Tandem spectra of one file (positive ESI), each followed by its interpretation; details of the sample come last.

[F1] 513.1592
# +++ [> 25 %]
181.0502 [C9H9O4+]
# ++ [5–25 %]
85.0325	171.0694	180.9563	181.0110	199.0627	251.0863 [C20H11+]	274.0837	301.1138 [C10H21O10+]	325.0897 [C15H17O8+]	343.1059 [C15H19O9+]
# + [≤ 5 %]
182.0536	183.0543	183.1160	198.1289	200.0749	283.1485	284.0859	284.1490	287.0492	307.1571 [C17H23O5+]	343.0699	344.0989	353.1447	510.7731
Interpretation: C23H29O13+; most likely C23H28O13 as [M+H]+. No structure assigned. Class: Tannins. Elutes at 171 s.
Chance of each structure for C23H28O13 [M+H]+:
- COc1cc(C(=O)OCC2OC(Oc3cc(O)c(OC)c(OC)c3)C(O)C(O)C2O)cc(OC)c1O (29%)
- COc1cc(O)cc(OC)c1OC1OC(COC(=O)c2c(OC)cc(O)cc2OC)C(O)C(O)C1O (11%)
- COc1cc(C(=O)OCC2OC(Oc3c(OC)cc(O)cc3OC)C(O)C(O)C2O)cc(OC)c1O (9%)
- other (51%)

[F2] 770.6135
# +++ [> 25 %]
262.2515 [C18H32N+]	590.5498 [C38H72NO3+]	752.6009 [C44H82NO8+]	753.6027	770.6116 [precursor]
# ++ [5–25 %]
250.2498	263.2559	280.2624 [C18H34NO+]	328.3155	560.5428 [C37H70NO2+]	572.5281 [C34H70NO5+]	573.5377 [C42H69+]	574.5466	591.5535	608.5070 [C33H70NO8+]	608.5609 [C38H74NO4+]	609.5792 [C39H77O4+]	754.6080	767.6079	768.6069
# + [≤ 5 %]
109.0988	117.0952	175.1293	233.1757	233.2258	245.2260 [C18H29+]	262.1620	264.2601	309.2842	560.4994	575.5596	591.4598	592.5426	753.3228	753.4346	767.5579
Interpretation: C44H84NO9+; most likely C44H83NO9 as [M+H]+. No structure assigned. Class: Sphingolipids. Elutes at 568 s.

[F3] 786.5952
# +++ [> 25 %]
184.0718 [C5H15NO4P+]	243.2069	260.2368 [C18H30N+]	588.5354 [C38H70NO3+]	606.5490 [C38H72NO4+]	750.5506	750.5897
# ++ [5–25 %]
117.0901 [C6H13O2+]	175.1346 [C9H19O3+]	215.1508	231.2153	232.2095	244.2092	260.1888	261.2143	261.2425	276.2382	278.2475 [C18H32NO+]	292.3035	328.3198 [C20H42NO2+]	393.3421	424.3572	570.5144	588.4825	589.5425	607.5411	622.5363	751.5444	751.5987	768.5864 [C44H83NO7P+]	783.5228	783.5681	783.6071	784.5736	784.6066	786.5931 [precursor]
Interpretation: PC 36:2, C44H84NO8P, [M+H]+; phosphatidylcholine by its class-specific fragments. Sum composition; the individual chains are not resolved. Elutes at 512 s.

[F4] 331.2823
# +++ [> 25 %]
95.0854 [C7H11+]	109.0998 [C8H13+]	149.0609	239.1905	239.2378 [C16H31O+]	313.2719 [C19H37O3+]	314.2700
# ++ [5–25 %]
85.1039	87.0440 [C4H7O2+]	89.0584	91.0452	97.0902	97.1100	111.1190	137.1259	144.0207	177.0805	180.1810	183.2072	191.0893	230.0054	237.1219	240.2432	257.2292	257.2533	258.2287	313.2112	314.2217	315.1182	331.2824 [precursor]
Interpretation: C19H39O4+; most likely C19H38O4 as [M+H]+. No structure assigned. Class: Glycerolipids. Elutes at 432 s.

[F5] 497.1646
# +++ [> 25 %]
151.0390 [C8H7O3+]	169.0491 [C8H9O4+]	185.0822 [C9H13O4+]	295.0784 [C14H15O7+]	313.0924 [C14H17O8+]
# ++ [5–25 %]
109.0293 [C6H5O2+]	125.0644	127.0432	152.0414	153.0496	170.0509	171.0624	181.0322	186.0799	211.0585 [C10H11O5+]	253.0703 [C12H13O6+]	275.0855	276.0938	285.0583 [C12H13O8+]	296.0809	303.0228	314.0922
# + [≤ 5 %]
85.0306	98.0361	145.0143	145.0506 [C6H9O4+]	184.0726	186.0503	211.0905	239.0904	281.1236 [C11H21O8+]	291.1211	298.1037	312.9210	313.0239	459.1407
Interpretation: C23H29O12+; most likely C23H28O12 as [M+H]+. No structure assigned. Class: Tannins. Elutes at 199 s.
Chance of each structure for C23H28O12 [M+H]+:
- COc1cc(C(=O)OCC2OC(Oc3cc(OC)c(OC)c(OC)c3)C(O)C(O)C2O)ccc1O (52%)
- other (48%)

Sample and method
Organism: Homo sapiens
MS platform: maXis
Extract: 80% methanol
Treatment: decomposition of donor body outdoors
Material: skin swab
Clinical group: deceased
Method: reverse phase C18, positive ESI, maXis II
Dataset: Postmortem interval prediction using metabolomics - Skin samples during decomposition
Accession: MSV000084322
